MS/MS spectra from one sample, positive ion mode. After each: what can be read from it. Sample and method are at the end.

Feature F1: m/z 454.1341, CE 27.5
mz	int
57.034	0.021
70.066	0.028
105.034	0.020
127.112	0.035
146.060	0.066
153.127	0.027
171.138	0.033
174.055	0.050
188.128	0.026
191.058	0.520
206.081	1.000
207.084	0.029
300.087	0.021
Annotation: Fragments: 206.081 C11H12NO3+, 174.055 C10H8NO2+, 146.060 C9H8NO+. Ion formula probably C20H24NO11+. Estimated probability 0.81.

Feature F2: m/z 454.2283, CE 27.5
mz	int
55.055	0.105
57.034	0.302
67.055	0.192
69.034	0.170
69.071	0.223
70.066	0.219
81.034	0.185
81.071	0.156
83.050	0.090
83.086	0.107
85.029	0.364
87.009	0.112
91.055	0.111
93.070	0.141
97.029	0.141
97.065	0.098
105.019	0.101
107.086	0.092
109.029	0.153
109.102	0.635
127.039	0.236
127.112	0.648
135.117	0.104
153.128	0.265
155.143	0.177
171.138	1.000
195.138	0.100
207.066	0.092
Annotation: Peaks explained: 171.138 C10H19O2+, 153.128 C10H17O+, 127.112 C8H15O+, 109.102 C8H13+, 85.029 C4H5O2+, 57.034 C3H5O+. The ion is C19H36NO11+. Estimated probability 0.97.

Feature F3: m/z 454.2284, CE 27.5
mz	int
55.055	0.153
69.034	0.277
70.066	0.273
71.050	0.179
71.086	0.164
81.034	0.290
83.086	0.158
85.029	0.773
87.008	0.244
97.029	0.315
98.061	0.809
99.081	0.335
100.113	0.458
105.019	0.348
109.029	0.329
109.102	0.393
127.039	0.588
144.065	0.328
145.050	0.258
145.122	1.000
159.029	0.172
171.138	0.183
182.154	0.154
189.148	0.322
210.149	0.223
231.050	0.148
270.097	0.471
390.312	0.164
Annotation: Main product ions: 145.122 C8H17O2+, 127.039 C6H7O3+, 109.102 C8H13+, 105.019 C3H5O4+, 99.081 C6H11O+, 85.029 C4H5O2+. The ion is C19H36NO11+. Estimated probability 0.95.

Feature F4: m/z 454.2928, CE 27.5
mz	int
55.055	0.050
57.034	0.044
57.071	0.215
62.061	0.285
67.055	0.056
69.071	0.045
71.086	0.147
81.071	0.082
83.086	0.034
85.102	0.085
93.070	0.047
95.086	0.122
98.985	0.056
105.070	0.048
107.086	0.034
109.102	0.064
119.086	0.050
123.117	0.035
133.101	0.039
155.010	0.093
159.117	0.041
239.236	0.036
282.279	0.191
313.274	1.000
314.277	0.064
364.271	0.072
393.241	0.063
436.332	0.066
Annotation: Peaks explained: 313.274 C19H37O3+, 62.061 C2H8NO+. LPE 16:0, C21H44NO7P, [M+H]+; lysophosphatidylethanolamine by its class-specific fragments. Branching and the place of the chain on the backbone are not determined.

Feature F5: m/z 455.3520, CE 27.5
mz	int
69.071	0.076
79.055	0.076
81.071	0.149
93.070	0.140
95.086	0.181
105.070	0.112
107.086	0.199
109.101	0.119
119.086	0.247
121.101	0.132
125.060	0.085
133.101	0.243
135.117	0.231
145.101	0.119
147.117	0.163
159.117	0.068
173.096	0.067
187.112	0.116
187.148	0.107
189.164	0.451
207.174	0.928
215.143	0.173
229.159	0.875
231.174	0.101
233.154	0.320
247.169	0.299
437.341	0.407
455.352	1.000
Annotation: Fragments: 229.159 C16H21O+, 207.174 C14H23O+, 189.164 C14H21+. The ion is C30H47O3+. Class: Prenol lipids. Estimated probability 1.00.

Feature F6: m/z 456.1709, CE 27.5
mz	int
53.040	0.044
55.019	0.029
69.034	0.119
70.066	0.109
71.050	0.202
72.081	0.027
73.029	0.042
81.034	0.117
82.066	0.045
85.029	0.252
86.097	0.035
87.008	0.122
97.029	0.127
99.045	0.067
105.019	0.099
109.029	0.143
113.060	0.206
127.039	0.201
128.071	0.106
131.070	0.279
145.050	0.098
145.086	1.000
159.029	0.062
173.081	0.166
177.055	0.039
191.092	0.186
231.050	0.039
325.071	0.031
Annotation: Main product ions: 145.086 C7H13O3+, 131.070 C6H11O3+, 127.039 C6H7O3+, 113.060 C6H9O2+, 85.029 C4H5O2+, 71.050 C4H7O+. C17H30NO13+; most likely C17H26O13 as [M+NH4]+. No structure assigned. Estimated probability 0.97.

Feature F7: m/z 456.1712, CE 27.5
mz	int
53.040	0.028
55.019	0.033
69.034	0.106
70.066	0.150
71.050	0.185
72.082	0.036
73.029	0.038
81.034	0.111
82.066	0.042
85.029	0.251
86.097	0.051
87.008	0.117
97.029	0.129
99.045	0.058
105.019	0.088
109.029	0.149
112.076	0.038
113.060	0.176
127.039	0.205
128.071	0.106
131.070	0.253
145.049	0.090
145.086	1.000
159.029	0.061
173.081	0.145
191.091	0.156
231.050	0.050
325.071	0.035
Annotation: Assigned ions: 145.086 C7H13O3+, 131.070 C6H11O3+. C17H30NO13+; most likely C17H26O13 as [M+NH4]+. No structure assigned. Estimated probability 0.97.

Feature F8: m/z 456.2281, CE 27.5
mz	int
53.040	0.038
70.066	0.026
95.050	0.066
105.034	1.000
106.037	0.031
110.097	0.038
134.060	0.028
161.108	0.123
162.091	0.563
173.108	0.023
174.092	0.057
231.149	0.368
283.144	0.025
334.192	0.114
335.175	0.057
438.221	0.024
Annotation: Fragments: 231.149 C14H19N2O+, 162.091 C10H12NO+, 105.034 C7H5O+. C28H30N3O3+; most likely C28H29N3O3 as [M+H]+. No structure assigned. Estimated probability 0.75.

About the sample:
Study organism: Citrus trifoliata
MS platform: Q Exactive
Project: Reference metabolome of Citrus trifoliata, several tissues, redundant spectra removed
